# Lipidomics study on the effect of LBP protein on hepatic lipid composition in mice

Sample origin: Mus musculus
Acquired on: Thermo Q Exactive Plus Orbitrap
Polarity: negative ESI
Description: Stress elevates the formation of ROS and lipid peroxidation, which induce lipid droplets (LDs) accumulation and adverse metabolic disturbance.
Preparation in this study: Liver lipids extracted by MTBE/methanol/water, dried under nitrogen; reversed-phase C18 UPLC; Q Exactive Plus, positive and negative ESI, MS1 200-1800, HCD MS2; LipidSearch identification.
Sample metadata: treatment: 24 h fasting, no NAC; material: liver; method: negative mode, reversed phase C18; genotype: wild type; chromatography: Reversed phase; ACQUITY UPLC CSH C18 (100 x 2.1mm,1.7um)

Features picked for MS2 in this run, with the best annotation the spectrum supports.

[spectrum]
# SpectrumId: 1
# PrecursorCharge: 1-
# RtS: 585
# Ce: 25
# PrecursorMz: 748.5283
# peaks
303.2327=999 (C20H31O2-)
748.5278=344 (C43H75NO7P- (precursor))
329.2486=176 (C22H33O2-)
462.2991=152 (C23H45NO6P-)
259.2429=76 (C19H31-)
444.2910=56
688.5496=43
Annotation: Ion C43H75NO7P-, likely [M-H]- of C43H76NO7P; structure open. Class: Glycerophospholipids.

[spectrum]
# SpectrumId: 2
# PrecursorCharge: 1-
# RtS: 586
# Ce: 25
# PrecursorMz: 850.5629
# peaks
327.2329=999 (C22H31O2-)
790.5414=852
255.2327=657 (C16H31O2-)
283.2430=304 (C21H31-)
480.3088=195 (C23H47NO7P-)
281.2491=95 (C18H33O2-)
301.2326=78
744.5560=74
168.0428=55 (C4H11NO4P-)
229.1958=52 (C17H25-)
Annotation: Lipid: PC 16:0_22:6 (C46H80NO8P, [M+HCOO]-).

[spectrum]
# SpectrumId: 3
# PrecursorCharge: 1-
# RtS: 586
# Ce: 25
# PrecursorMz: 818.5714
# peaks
327.2327=999 (C22H31O2-)
283.2696=631
818.5707=529 (C47H81NO8P- (precursor))
508.3385=192
283.2362=145
301.2096=84
168.0428=62 (C4H11NO4P-)
309.2798=49 (C20H37O2-)
371.1945=46
328.2369=45
Annotation: Ion C47H81NO8P-, likely [M-H]- of C47H82NO8P; structure open. Class: Glycerophospholipids.

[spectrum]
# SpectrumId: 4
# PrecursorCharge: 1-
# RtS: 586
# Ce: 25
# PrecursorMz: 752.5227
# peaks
303.2329=999 (C20H31O2-)
752.5336=400
304.2361=398
269.2482=266 (C17H33O2-)
283.2643=215 (C18H35O2-)
289.2169=122 (C19H29O2-)
284.2676=117
466.2981=78
330.2513=74
259.2428=58 (C19H31-)
Annotation: Level 3: PE 37:4 | C42H76NO8P | [M-H]-.

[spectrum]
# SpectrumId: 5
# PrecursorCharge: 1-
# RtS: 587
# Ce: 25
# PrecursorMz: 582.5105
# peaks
536.5046=999 (C34H66NO3- (loss of CH2O2))
280.2647=146 (C18H34NO-)
237.2221=57 (C16H29O-)
263.2379=50 (C18H31O-)
506.4925=50 (C33H64NO2- (loss of C2H4O3))
Annotation: The ion is C35H68NO5-. Class: Sphingolipids.

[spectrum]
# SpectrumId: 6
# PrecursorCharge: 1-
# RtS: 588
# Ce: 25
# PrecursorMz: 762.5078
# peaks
327.2329=999 (C22H31O2-)
255.2329=719 (C16H31O2-)
762.5085=493 (C43H73NO8P- (precursor))
283.2429=364 (C21H31-)
452.2780=188 (C21H43NO7P-)
301.2258=87
140.0106=75
229.1958=56 (C17H25-)
196.0371=52 (C5H11NO5P-)
Annotation: Lipid: PE 16:0_22:6 (C43H74NO8P, [M-H]-).

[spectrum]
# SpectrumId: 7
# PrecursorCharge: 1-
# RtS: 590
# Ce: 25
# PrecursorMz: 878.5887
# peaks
327.2329=999 (C22H31O2-)
818.5714=921 (C47H81NO8P- (loss of C2H4O2))
283.2701=512
508.3406=177 (C25H51NO7P-)
283.2379=145
301.2380=59 (C17H33O4-)
168.0429=49 (C4H11NO4P-)
Annotation: Ion C49H85NO10P-, likely [M+HCOO]- of C48H84NO8P; structure open. Class: Glycerophospholipids.

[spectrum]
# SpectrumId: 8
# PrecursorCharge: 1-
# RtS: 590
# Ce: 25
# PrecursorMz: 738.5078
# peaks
303.2329=999 (C20H31O2-)
255.2330=393 (C16H31O2-)
738.5081=280 (C41H73NO8P- (precursor))
452.2784=98 (C21H43NO7P-)
259.2431=59 (C19H31-)
Annotation: Lipid: PE 16:0_20:4 (C41H74NO8P, [M-H]-).

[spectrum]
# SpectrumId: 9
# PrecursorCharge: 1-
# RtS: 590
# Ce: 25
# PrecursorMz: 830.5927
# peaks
281.2484=999 (C18H33O2-)
770.5704=701 (C43H81NO8P- (loss of C2H4O2))
307.2642=369 (C20H35O2-)
255.2327=160 (C16H31O2-)
506.3246=53 (C25H49NO7P-)
279.2328=49 (C18H31O2-)
Annotation: Lipid: PC 18:1_18:1 (C44H84NO8P, [M+HCOO]-).

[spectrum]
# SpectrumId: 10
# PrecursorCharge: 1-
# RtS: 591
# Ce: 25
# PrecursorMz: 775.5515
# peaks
775.5498=999 (C42H80O10P- (precursor))
281.2485=943 (C18H33O2-)
283.2642=330 (C18H35O2-)
309.2798=318 (C20H37O2-)
715.5768=215
255.2330=101 (C16H31O2-)
152.9951=89 (C3H6O5P-)
Annotation: [M-H]- of PG 18:0_18:1, C42H81O10P (rule-based lipid annotation).

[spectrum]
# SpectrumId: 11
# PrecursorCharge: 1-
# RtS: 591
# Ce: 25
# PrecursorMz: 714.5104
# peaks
279.2328=999 (C18H31O2-)
255.2325=310 (C16H31O2-)
714.5086=273 (C39H73NO8P- (precursor))
452.2811=47
Annotation: [M-H]- of PE 16:0_18:2, C39H74NO8P (rule-based lipid annotation).

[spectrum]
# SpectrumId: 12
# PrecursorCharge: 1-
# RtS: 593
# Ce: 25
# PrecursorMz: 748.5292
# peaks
301.2171=999 (C20H29O2-)
303.2327=849 (C20H31O2-)
748.5280=821 (C43H75NO7P- (precursor))
329.2481=429 (C22H33O2-)
464.3153=209 (C23H47NO6P-)
257.2279=161 (C19H29-)
462.2999=149 (C23H45NO6P-)
688.5491=135
281.2475=74 (C18H33O2-)
282.2526=64
Annotation: Ion C43H75NO7P-, likely [M-H]- of C43H76NO7P; structure open. Class: Glycerophospholipids.

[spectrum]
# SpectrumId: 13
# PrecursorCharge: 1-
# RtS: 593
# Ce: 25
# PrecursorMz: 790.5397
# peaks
327.2328=999 (C22H31O2-)
283.2698=589
790.5397=490 (C45H77NO8P- (precursor))
480.3091=190 (C23H47NO7P-)
283.2372=155
140.0108=63 (C2H7NO4P-)
229.1959=47 (C17H25-)
196.0373=47 (C5H11NO5P-)
Annotation: Ion C45H77NO8P-, likely [M-H]- of C45H78NO8P; structure open. Class: Glycerophospholipids.

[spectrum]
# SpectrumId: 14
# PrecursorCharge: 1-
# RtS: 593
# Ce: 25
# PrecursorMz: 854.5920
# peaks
303.2328=999 (C20H31O2-)
794.5709=517 (C45H81NO8P- (loss of C2H4O2))
283.2641=397 (C18H35O2-)
508.3415=92 (C25H51NO7P-)
259.2431=61 (C19H31-)
Annotation: [M+HCOO]- of PC 18:0_20:4, C46H84NO8P (rule-based lipid annotation).

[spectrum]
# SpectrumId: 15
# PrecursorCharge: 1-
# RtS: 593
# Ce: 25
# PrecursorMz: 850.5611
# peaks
790.5392=999 (C45H77NO8P- (loss of C2H4O2))
327.2328=960 (C22H31O2-)
255.2329=575 (C16H31O2-)
283.2429=351 (C21H31-)
480.3083=150 (C23H47NO7P-)
301.2170=111 (C20H29O2-)
229.1955=70 (C17H25-)
168.0421=50 (C4H11NO4P-)
Annotation: Lipid: PC 16:0_22:6 (C46H80NO8P, [M+HCOO]-).

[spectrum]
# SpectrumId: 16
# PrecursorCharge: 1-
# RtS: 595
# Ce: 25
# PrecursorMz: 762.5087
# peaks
327.2328=999 (C22H31O2-)
255.2327=748 (C16H31O2-)
762.5100=509 (C43H73NO8P- (precursor))
283.2427=434 (C21H31-)
452.2766=178 (C21H43NO7P-)
140.0110=74 (C2H7NO4P-)
229.1964=58 (C17H25-)
301.2269=55
196.0372=50 (C5H11NO5P-)
329.2494=47
Annotation: Level 3: PE 16:0_22:6 | C43H74NO8P | [M-H]-.

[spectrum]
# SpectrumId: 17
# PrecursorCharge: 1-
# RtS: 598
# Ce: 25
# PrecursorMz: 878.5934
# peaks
327.2328=999 (C22H31O2-)
818.5716=974 (C47H81NO8P- (loss of C2H4O2))
283.2690=553
508.3402=214 (C25H51NO7P-)
283.2359=105
301.2352=49
229.1956=44 (C17H25-)
Annotation: Ion C49H85NO10P-, likely [M+HCOO]- of C48H84NO8P; structure open. Class: Glycerophospholipids.

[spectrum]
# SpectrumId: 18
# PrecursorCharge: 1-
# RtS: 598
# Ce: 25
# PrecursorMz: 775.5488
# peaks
775.5495=999 (C42H80O10P- (precursor))
281.2485=936 (C18H33O2-)
715.5764=435
283.2641=334 (C18H35O2-)
309.2794=127 (C20H37O2-)
152.9955=92 (C3H6O5P-)
511.3056=52
168.0431=48
419.2570=42 (C21H40O6P-)
Annotation: Fragments are those of a phosphatidylglycerol (or its isomer BMP). Mass fits PG 18:0_18:1, C42H81O10P, as [M-H]-.

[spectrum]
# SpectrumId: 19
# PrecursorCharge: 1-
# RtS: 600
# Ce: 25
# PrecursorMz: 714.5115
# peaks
279.2328=999 (C18H31O2-)
255.2325=322 (C16H31O2-)
714.5098=233 (C39H73NO8P- (precursor))
301.2241=47
452.2776=44 (C21H43NO7P-)
Annotation: Ion C39H73NO8P-, likely [M-H]- of C39H74NO8P; structure open. Class: Glycerophospholipids.

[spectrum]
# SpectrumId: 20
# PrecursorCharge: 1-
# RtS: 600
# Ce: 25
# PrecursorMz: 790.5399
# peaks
327.2329=999 (C22H31O2-)
283.2698=605
790.5403=432 (C45H77NO8P- (precursor))
480.3094=184 (C23H47NO7P-)
283.2372=165
140.0111=60 (C2H7NO4P-)
229.1957=58 (C17H25-)
196.0378=55 (C5H11NO5P-)
Annotation: Ion C45H77NO8P-, likely [M-H]- of C45H78NO8P; structure open. Class: Glycerophospholipids.

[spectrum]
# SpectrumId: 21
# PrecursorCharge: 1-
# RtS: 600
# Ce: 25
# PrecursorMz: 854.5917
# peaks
303.2328=999 (C20H31O2-)
794.5710=586 (C45H81NO8P- (loss of C2H4O2))
283.2641=379 (C18H35O2-)
508.3411=99 (C25H51NO7P-)
259.2429=55 (C19H31-)
Annotation: [M+HCOO]- of PC 18:0_20:4, C46H84NO8P (rule-based lipid annotation).

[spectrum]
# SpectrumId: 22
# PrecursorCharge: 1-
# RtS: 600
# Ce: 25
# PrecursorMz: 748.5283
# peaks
329.2485=999 (C22H33O2-)
748.5289=416 (C43H75NO7P- (precursor))
285.2588=233 (C21H33-)
436.2841=229 (C21H43NO6P-)
303.2334=96 (C20H31O2-)
418.2737=75
688.5460=42
Annotation: Ion C43H75NO7P-, likely [M-H]- of C43H76NO7P; structure open. Class: Glycerophospholipids.

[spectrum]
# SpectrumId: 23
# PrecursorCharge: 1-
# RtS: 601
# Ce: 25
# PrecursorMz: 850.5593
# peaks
327.2328=999 (C22H31O2-)
790.5391=981 (C45H77NO8P- (loss of C2H4O2))
255.2328=543 (C16H31O2-)
283.2433=324 (C21H31-)
480.3089=206 (C23H47NO7P-)
168.0424=68 (C4H11NO4P-)
301.2095=60
229.1964=44 (C17H25-)
301.2450=41
Annotation: Head-group and chain ions give phosphatidylcholine: PC 16:0_22:6, C46H80NO8P, [M+HCOO]-.

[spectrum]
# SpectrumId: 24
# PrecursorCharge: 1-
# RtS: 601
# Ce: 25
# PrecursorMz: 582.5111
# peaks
536.5051=999 (C34H66NO3- (loss of CH2O2))
280.2647=127 (C18H34NO-)
301.2161=108 (C20H29O2-)
506.4928=70 (C33H64NO2- (loss of C2H4O3))
263.2375=64 (C18H31O-)
237.2206=58
255.2321=51 (C16H31O2-)
536.5999=41
Annotation: The ion is C35H68NO5-. Class: Sphingolipids.

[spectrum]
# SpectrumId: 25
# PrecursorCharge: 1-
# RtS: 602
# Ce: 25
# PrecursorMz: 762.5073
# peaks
327.2329=999 (C22H31O2-)
255.2328=791 (C16H31O2-)
762.5081=489 (C43H73NO8P- (precursor))
283.2428=388 (C21H31-)
452.2778=215 (C21H43NO7P-)
229.1958=71 (C17H25-)
140.0110=70 (C2H7NO4P-)
196.0375=46 (C5H11NO5P-)
Annotation: [M-H]- of PE 16:0_22:6, C43H74NO8P (rule-based lipid annotation).

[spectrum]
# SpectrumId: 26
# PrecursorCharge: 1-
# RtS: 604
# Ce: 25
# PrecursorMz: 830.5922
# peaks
279.2328=999 (C18H31O2-)
770.5707=529 (C43H81NO8P- (loss of C2H4O2))
283.2641=308 (C18H35O2-)
508.3402=59 (C25H51NO7P-)
Annotation: phosphatidylcholine; PC 18:0_18:2; C44H84NO8P; [M+HCOO]-.

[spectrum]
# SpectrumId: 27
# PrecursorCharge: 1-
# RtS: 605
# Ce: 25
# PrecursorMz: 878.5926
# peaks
818.5717=999 (C47H81NO8P- (loss of C2H4O2))
327.2331=914 (C22H31O2-)
283.2697=491
508.3397=165 (C25H51NO7P-)
283.2371=106
301.2169=49 (C20H29O2-)
229.1963=41 (C17H25-)
90.9521=40
Annotation: Ion C49H85NO10P-, likely [M+HCOO]- of C48H84NO8P; structure open. Class: Glycerophospholipids.

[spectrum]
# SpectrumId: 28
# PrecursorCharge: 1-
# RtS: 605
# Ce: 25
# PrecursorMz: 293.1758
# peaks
236.1055=999 (C13H16O4-•)
221.1545=800 (C14H21O2- (loss of C3H4O2))
293.1772=498 (C17H25O4- (precursor))
220.1464=151 (C14H20O2-•)
193.1594=133 (C13H21O-)
249.1862=49 (C16H25O2- (loss of CO2))
Annotation: The ion is C17H25O4-.

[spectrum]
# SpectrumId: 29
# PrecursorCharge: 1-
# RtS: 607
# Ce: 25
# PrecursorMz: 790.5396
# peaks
327.2328=999 (C22H31O2-)
283.2700=597
790.5395=545 (C45H77NO8P- (precursor))
480.3094=201 (C23H47NO7P-)
283.2374=168
229.1959=63 (C17H25-)
140.0110=61 (C2H7NO4P-)
Annotation: Ion C45H77NO8P-, likely [M-H]- of C45H78NO8P; structure open. Class: Glycerophospholipids.

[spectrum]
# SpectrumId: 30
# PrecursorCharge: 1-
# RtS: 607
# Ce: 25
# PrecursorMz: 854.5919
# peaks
303.2328=999 (C20H31O2-)
794.5703=644 (C45H81NO8P- (loss of C2H4O2))
283.2641=395 (C18H35O2-)
508.3409=93 (C25H51NO7P-)
259.2427=57 (C19H31-)
Annotation: [M+HCOO]- of PC 18:0_20:4, C46H84NO8P (rule-based lipid annotation). Double-bond positions are not determined.

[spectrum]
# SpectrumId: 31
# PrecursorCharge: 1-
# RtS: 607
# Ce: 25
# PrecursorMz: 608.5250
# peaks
562.5208=999 (C36H68NO3- (loss of CH2O2))
301.2328=130
306.2781=65
532.5060=47
502.4506=41
454.3546=41 (C26H48NO5-)
Annotation: The ion is C37H70NO5-.

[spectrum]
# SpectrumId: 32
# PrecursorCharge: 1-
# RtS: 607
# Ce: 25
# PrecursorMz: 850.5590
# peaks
327.2328=999 (C22H31O2-)
790.5408=995 (C45H77NO8P- (loss of C2H4O2))
303.2325=855 (C20H31O2-)
255.2331=599 (C16H31O2-)
766.5367=340 (C43H77NO8P- (loss of C4H4O2))
283.2425=290 (C21H31-)
480.3072=209
301.2255=139
283.2682=137
168.0411=53
Annotation: PC 16:0_22:6, C46H80NO8P, [M+HCOO]-; phosphatidylcholine by its class-specific fragments.

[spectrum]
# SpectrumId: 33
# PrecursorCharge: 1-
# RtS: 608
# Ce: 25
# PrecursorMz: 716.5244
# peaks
281.2485=999 (C18H33O2-)
255.2328=432 (C16H31O2-)
716.5249=370 (C39H75NO8P- (precursor))
253.2171=129 (C16H29O2-)
452.2804=61
283.2646=51 (C18H35O2-)
Annotation: Lipid: PE 16:0_18:1 (C39H76NO8P, [M-H]-).

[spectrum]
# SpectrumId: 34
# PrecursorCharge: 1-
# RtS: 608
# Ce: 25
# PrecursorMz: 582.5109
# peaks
536.5040=999 (C34H66NO3- (loss of CH2O2))
301.2372=196
280.2644=133 (C18H34NO-)
356.3157=99 (C21H42NO3-)
446.4789=66
101.9943=63
184.8014=61
Annotation: The ion is C35H68NO5-. Class: Sphingolipids.

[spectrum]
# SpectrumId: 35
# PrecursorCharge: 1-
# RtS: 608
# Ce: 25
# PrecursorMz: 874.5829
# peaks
279.2330=999 (C18H31O2-)
874.5826=694 (C46H85NO12P- (precursor))
742.5398=559 (C41H77NO8P-)
283.2639=376 (C18H35O2-)
784.5451=90
152.9956=70 (C3H6O5P-)
419.2565=63 (C21H40O6P-)
480.3102=59
Annotation: The ion is C46H85NO12P-.

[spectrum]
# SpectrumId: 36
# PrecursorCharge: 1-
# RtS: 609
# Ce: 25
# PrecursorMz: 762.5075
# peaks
255.2328=999 (C16H31O2-)
327.2327=500 (C22H31O2-)
702.5443=329
762.5095=296 (C43H73NO8P- (precursor))
283.2424=207 (C21H31-)
329.2493=144 (C22H33O2-)
452.2782=88 (C21H43NO7P-)
464.3128=49 (C23H47NO6P-)
303.2329=46 (C20H31O2-)
Annotation: [M-H]- of PE 16:0_22:6, C43H74NO8P (rule-based lipid annotation).

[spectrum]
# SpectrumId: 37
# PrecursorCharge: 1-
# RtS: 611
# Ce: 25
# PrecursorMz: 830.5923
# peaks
279.2327=999 (C18H31O2-)
770.5703=566 (C43H81NO8P- (loss of C2H4O2))
283.2639=328 (C18H35O2-)
508.3413=61 (C25H51NO7P-)
Annotation: Head-group and chain ions give phosphatidylcholine: PC 18:0_18:2, C44H84NO8P, [M+HCOO]-.

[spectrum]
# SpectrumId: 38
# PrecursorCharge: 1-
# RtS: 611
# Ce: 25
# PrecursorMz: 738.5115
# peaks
303.2326=999 (C20H31O2-)
255.2325=443 (C16H31O2-)
738.5112=220 (C41H73NO8P- (precursor))
259.2425=94 (C19H31-)
452.2787=86 (C21H43NO7P-)
301.2318=50
304.2356=41
Annotation: Ion C41H73NO8P-, likely [M-H]- of C41H74NO8P; structure open. Class: Glycerophospholipids.
